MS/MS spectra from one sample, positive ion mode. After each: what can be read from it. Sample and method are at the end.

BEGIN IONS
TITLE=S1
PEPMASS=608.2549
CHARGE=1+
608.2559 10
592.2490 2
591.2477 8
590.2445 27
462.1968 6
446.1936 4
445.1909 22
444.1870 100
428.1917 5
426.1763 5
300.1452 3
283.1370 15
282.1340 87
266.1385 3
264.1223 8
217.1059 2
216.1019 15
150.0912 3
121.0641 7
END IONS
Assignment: Ion C26H42NO15+, likely [M+H]+ of C26H41NO15; structure open. Likely class: Organooxygen compounds. Estimated probability 0.94. RT = 0.4 min.
Fragment ions: 121.0641 C8H9O+ | 216.1019 C13H14NO2+ | 264.1223 C14H18NO4+ | 282.1340 C14H20NO5+ | 426.1763 C20H28NO9+ | 428.1917 C20H30NO9+ | 444.1870 C20H30NO10+ | 462.1968 C20H32NO11+ | 590.2445 C26H40NO14+ | 608.2559 C26H42NO15+ precursor

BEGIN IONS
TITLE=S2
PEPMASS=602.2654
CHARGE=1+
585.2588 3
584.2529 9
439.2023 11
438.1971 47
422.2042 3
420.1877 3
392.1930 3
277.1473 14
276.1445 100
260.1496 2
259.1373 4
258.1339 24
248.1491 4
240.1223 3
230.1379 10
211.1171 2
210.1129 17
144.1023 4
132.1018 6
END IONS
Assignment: Ion C24H44NO16+, likely [M+H]+ of C24H43NO16; structure open. Estimated probability 0.97. RT = 0.4 min.
Fragment ions: 132.1018 C6H14NO2+ | 144.1023 C7H14NO2+ | 210.1129 C11H16NO3+ | 230.1379 C11H20NO4+ | 248.1491 C11H22NO5+ | 258.1339 C12H20NO5+ | 276.1445 C12H22NO6+ | 438.1971 C18H32NO11+ | 584.2529 C24H42NO15+

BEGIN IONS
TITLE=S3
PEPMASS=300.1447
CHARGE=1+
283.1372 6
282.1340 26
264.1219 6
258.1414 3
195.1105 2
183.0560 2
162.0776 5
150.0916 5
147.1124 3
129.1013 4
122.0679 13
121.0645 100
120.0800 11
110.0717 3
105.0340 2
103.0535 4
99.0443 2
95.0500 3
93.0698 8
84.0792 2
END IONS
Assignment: Ion C14H22NO6+, likely [M+H]+ of C14H21NO6; structure open. Estimated probability 0.95. RT = 0.4 min.
Fragment ions: 93.0698 C7H9+ | 103.0535 C8H7+ | 120.0800 C8H10N+ | 121.0645 C8H9O+ | 150.0916 C9H12NO+ | 162.0776 C6H12NO4+ | 264.1219 C14H18NO4+ | 282.1340 C14H20NO5+
Possible structures for C14H21NO6 [M+H]+ (probability): Oc1ccc(CCNCC2(O)OCC(O)C(O)C2O)cc1 (in silico), p=0.06 | OCC1OC(O)(CNCCc2ccc(O)cc2)C(O)C1O (in silico), p=0.05 | not listed, p=0.89

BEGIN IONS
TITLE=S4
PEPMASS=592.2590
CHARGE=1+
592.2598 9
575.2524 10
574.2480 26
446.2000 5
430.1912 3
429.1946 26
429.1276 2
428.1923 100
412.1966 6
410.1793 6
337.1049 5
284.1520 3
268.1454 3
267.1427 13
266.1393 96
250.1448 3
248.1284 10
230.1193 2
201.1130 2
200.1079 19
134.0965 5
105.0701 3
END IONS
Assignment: Ion C26H42NO14+, likely [M+H]+ of C26H41NO14; structure open. Likely class: Organooxygen compounds. Estimated probability 0.98. RT = 0.7 min.
Fragment ions: 134.0965 C9H12N+ | 200.1079 C13H14NO+ | 248.1284 C14H18NO3+ | 266.1393 C14H20NO4+ | 410.1793 C20H28NO8+ | 412.1966 C20H30NO8+ | 428.1923 C20H30NO9+ | 574.2480 C26H40NO13+ | 592.2598 C26H42NO14+ precursor

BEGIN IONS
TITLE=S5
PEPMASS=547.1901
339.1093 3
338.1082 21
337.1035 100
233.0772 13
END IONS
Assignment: Unknown. RT = 2.0 min

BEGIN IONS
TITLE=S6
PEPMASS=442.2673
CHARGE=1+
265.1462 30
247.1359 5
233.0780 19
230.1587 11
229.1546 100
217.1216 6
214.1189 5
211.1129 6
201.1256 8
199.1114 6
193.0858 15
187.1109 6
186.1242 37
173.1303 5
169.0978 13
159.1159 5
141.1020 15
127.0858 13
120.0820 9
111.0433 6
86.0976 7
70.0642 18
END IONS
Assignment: Ion C20H36N5O6+, likely [M+H]+ of C20H35N5O6; structure open. Estimated probability 0.94. RT = 2.9 min.
Fragment ions: 70.0642 C4H8N+ | 86.0976 C5H12N+ | 111.0433 C6H7O2+ | 120.0820 C8H10N+ | 127.0858 C6H11N2O+ | 141.1020 C7H13N2O+ | 159.1159 C12H15+ | 169.0978 C8H13N2O2+ | 173.1303 C8H17N2O2+ | 186.1242 C8H16N3O2+ | 193.0858 C11H13O3+ | 199.1114 C14H15O+ | 211.1129 C15H15O+ | 214.1189 C9H16N3O3+ | 217.1216 C14H17O2+ | 229.1546 C11H21N2O3+ | 233.0780 C8H13N2O6+
Possible structures for C20H35N5O6 [M+H]+ (probability): CC(C)CC(NC(=O)C1CCCN1C(=O)C(NC(=O)C(N)CC(N)=O)C(C)C)C(=O)O (in silico), p=0.07 | CCC(C)C(NC(=O)C1CCCN1C(=O)C(NC(=O)C(N)CC(N)=O)C(C)C)C(=O)O (in silico), p=0.06 | not listed, p=0.87

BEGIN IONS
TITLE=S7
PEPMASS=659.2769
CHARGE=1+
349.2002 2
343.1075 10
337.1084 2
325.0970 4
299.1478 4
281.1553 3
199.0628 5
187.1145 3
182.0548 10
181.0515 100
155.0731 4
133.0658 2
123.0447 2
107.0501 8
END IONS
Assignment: The ion is C34H43O13+. Estimated probability 0.91. RT = 4.1 min.
Fragment ions: 107.0501 C7H7O+ | 181.0515 C9H9O4+ | 199.0628 C9H11O5+

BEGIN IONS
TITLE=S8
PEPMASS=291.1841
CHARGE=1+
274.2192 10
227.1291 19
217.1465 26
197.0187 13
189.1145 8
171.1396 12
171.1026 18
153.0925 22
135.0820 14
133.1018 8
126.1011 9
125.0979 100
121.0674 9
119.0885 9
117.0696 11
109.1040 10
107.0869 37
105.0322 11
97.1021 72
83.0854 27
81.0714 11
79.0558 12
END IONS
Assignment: Ion C14H27O6+, likely [M+H]+ of C14H26O6; structure open. Estimated probability 0.95. RT = 4.5 min.
Fragment ions: 79.0558 C6H7+ | 81.0714 C6H9+ | 83.0854 C6H11+ | 97.1021 C7H13+ | 105.0322 C7H5O+ | 107.0869 C8H11+ | 117.0696 C9H9+ | 125.0979 C8H13O+ | 133.1018 C10H13+ | 135.0820 C9H11O+ | 153.0925 C9H13O2+ | 171.1026 C9H15O3+ | 171.1396 C10H19O2+ | 189.1145 C9H17O4+ | 217.1465 C11H21O4+ | 227.1291 C12H19O4+
Possible structures for C14H26O6 [M+H]+ (probability): 9-O-(2,3-dihydroxypropyl) 1-O-ethyl nonanedioate, CCOC(=O)CCCCCCCC(=O)OCC(O)CO (in silico), p=0.18 | not listed, p=0.82

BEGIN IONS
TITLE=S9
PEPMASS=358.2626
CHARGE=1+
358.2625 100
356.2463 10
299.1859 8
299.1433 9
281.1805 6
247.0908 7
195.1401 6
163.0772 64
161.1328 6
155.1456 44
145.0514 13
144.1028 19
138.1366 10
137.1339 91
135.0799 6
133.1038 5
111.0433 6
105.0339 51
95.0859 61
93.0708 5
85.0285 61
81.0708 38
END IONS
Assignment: CAR 12:1;O, C19H35NO5, [M+H]+; acylcarnitine by its class-specific fragments. Only the carbons, unsaturation and extra oxygens of the chain are known. RT = 4.7 min.
Fragment ions: 81.0708 C6H9+ | 85.0285 C4H5O2+ | 93.0708 C7H9+ | 95.0859 C7H11+ | 105.0339 C7H5O+ | 111.0433 C6H7O2+ | 135.0799 C9H11O+ | 137.1339 C10H17+ | 144.1028 C7H14NO2+ | 145.0514 C6H9O4+ | 161.1328 C12H17+ | 163.0772 C10H11O2+ | 195.1401 C12H19O2+ | 299.1859 C16H27O5+ | 358.2625 C19H36NO5+ precursor

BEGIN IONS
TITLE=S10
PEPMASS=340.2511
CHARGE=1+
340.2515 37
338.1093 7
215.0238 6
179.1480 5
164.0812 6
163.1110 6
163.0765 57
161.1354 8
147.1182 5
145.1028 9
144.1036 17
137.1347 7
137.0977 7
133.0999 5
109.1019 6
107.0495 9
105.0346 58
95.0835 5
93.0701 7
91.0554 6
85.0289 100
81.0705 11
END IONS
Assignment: Fragments are those of a acylcarnitine. Mass fits CAR 12:2, C19H33NO4, as [M+H]+. Double-bond position and branching are not determined. RT = 5.1 min.
Fragment ions: 81.0705 C6H9+ | 85.0289 C4H5O2+ | 91.0554 C7H7+ | 93.0701 C7H9+ | 105.0346 C7H5O+ | 107.0495 C7H7O+ | 109.1019 C8H13+ | 133.0999 C10H13+ | 137.0977 C9H13O+ | 137.1347 C10H17+ | 144.1036 C7H14NO2+ | 145.1028 C11H13+ | 147.1182 C11H15+ | 163.0765 C10H11O2+ | 163.1110 C11H15O+ | 340.2515 C19H34NO4+ precursor

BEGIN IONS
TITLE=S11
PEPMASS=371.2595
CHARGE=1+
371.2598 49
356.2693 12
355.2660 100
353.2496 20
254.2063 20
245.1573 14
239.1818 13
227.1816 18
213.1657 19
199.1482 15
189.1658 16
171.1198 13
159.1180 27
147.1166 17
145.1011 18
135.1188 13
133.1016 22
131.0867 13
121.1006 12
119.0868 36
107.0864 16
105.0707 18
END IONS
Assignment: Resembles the [M+H-2H2O]+ spectrum of cholic acid (CC(CCC(=O)O)C1CCC2C3C(O)CC4CC(O)CCC4(C)C3CC(O)C12C, m/z 373.2737); the precursor differs by -H2. (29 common, 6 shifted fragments) That gives C24H35O3+. The link is tentative. RT = 5.2 min.
Fragment ions: 105.0707 C8H9+ | 107.0864 C8H11+ | 119.0868 C9H11+ | 121.1006 C9H13+ | 131.0867 C10H11+ | 133.1016 C10H13+ | 135.1188 C10H15+ | 145.1011 C11H13+ | 147.1166 C11H15+ | 159.1180 C12H15+ | 199.1482 C15H19+ | 213.1657 C16H21+ | 227.1816 C17H23+ | 239.1818 C18H23+ | 353.2496 C24H33O2+ | 371.2598 C24H35O3+ precursor

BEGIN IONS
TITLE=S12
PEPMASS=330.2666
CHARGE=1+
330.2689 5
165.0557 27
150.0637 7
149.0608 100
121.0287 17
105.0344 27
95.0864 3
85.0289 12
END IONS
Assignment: The ion is C18H36NO4+. Likely class: Fatty Acyls. Estimated probability 0.98. RT = 5.2 min.
Fragment ions: 85.0289 C4H5O2+ | 105.0344 C7H5O+ | 121.0287 C7H5O2+ | 149.0608 C9H9O2+

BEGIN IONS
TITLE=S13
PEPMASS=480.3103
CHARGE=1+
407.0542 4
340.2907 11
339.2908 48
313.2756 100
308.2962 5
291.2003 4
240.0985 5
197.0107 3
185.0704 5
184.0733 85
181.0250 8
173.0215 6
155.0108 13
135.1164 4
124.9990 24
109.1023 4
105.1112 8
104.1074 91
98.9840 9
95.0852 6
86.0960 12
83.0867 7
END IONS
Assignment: The ion is C23H47NO7P+. Likely class: Glycerophospholipids. Estimated probability 1.00. RT = 6.7 min.
Fragment ions: 83.0867 C6H11+ | 86.0960 C5H12N+ | 95.0852 C7H11+ | 98.9840 H4O4P+ | 104.1074 C5H14NO+ | 124.9990 C2H6O4P+ | 135.1164 C10H15+ | 155.0108 C3H8O5P+ | 173.0215 C3H10O6P+ | 181.0250 C5H10O5P+ | 184.0733 C5H15NO4P+ | 240.0985 C8H19NO5P+ | 308.2962 C20H38NO+ | 313.2756 C19H37O3+ | 339.2908 C21H39O3+

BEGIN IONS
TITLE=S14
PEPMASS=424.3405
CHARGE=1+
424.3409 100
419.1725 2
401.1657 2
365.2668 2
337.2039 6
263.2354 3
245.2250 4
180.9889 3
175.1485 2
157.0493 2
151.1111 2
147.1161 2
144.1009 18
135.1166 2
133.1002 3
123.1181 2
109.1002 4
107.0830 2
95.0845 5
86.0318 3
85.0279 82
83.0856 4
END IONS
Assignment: Lipid CAR 18:2 (C25H46NO4, [M]+); chains and positions are not fixed. Estimated probability 0.92. RT = 6.9 min.
Fragment ions: 83.0856 C6H11+ | 85.0279 C4H5O2+ | 95.0845 C7H11+ | 109.1002 C8H13+ | 144.1009 C7H14NO2+ | 245.2250 C18H29+ | 424.3409 C25H46NO4+ precursor

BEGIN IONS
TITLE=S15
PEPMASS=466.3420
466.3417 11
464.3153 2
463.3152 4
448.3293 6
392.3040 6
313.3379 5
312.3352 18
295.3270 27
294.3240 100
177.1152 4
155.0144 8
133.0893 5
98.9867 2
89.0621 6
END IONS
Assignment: No annotation. RT = 7.3 min

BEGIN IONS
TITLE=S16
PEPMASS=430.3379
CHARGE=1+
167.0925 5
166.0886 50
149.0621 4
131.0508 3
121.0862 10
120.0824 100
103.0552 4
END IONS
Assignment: Ion C27H44NO3+, likely [M+H]+ of C27H43NO3; structure open. Likely class: Carboxylic acids and derivatives. Estimated probability 1.00. RT = 8.5 min.
Fragment ions: 120.0824 C8H10N+

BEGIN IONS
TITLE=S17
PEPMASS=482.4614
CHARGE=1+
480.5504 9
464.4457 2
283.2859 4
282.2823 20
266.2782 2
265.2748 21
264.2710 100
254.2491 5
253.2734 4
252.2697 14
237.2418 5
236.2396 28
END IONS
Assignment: Head-group and chain ions give ceramide: Cer 18:1;O2/12:0, C30H59NO3, [M+H]+. RT = 9.7 min.
Fragment ions: 236.2396 C16H30N+ | 252.2697 C17H34N+ | 254.2491 C16H32NO+ | 264.2710 C18H34N+ | 282.2823 C18H36NO+

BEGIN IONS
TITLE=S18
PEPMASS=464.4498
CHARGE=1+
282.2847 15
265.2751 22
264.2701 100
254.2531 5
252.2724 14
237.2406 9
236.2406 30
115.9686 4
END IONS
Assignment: Head-group and chain ions give ceramide: Cer 18:1;O2/12:0, C30H59NO3, [M+H-H2O]+. RT = 9.7 min.
Fragment ions: 264.2701 C18H34N+

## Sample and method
Organism: Homo sapiens
MS platform: maXis
Preparation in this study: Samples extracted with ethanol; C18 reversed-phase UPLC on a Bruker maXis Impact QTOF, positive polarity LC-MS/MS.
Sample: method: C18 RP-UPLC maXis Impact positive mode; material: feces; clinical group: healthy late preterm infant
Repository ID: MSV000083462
